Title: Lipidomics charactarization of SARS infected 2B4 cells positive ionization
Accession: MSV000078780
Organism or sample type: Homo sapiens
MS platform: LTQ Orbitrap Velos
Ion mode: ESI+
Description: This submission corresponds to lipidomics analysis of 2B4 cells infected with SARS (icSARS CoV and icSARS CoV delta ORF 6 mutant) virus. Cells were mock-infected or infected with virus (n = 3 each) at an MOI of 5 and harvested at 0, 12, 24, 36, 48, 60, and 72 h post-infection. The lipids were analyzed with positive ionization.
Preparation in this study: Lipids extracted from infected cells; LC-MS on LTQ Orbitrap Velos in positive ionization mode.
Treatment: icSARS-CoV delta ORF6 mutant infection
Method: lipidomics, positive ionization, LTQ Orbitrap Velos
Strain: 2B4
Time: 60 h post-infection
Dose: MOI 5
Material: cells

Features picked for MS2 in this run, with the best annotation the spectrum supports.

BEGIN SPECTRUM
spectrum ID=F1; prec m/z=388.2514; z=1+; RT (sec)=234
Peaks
371.2244|13 C16H35O9+ (loss of NH3)
327.1992|4
283.1729|3
221.1362|3
177.1107|23 C8H17O4+ (*CCOCCOCCOCCO)
133.0849|100 C6H13O3+ (*CCOCCOCCO)
END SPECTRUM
Best structure, with high confidence: Octaethylene glycol, OCCOCCOCCOCCOCCOCCOCCOCCO (C16H34O9, [M+NH4]+). Likely class: Organooxygen compounds.
Possible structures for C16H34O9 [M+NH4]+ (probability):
- Octaethylene glycol, OCCOCCOCCOCCOCCOCCOCCOCCO: 0.92
- other: 0.08

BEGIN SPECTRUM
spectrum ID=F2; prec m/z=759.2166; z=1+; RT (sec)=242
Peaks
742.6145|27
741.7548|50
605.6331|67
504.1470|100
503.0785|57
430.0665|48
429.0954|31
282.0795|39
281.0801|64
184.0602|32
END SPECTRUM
Unknown.

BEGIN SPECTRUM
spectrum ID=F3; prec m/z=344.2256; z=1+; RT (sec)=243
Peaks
327.9595|5
327.1989|30 C14H31O8+ (loss of NH3)
326.2142|4 C14H32NO7+ (loss of H2O)
326.0699|86
308.0593|5
285.0067|8
283.1711|5
268.9768|10
177.1105|21 C8H17O4+ (*CCOCCOCCOCCO)
133.0849|100 C6H13O3+ (*CCOCCOCCO)
END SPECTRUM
Best structure, with high confidence: heptaethylene glycol, OCCOCCOCCOCCOCCOCCOCCO (C14H30O8, [M+NH4]+). Likely class: Organooxygen compounds.
Possible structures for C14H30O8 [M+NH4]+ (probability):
- heptaethylene glycol, OCCOCCOCCOCCOCCOCCOCCO: 0.97
- other: 0.03
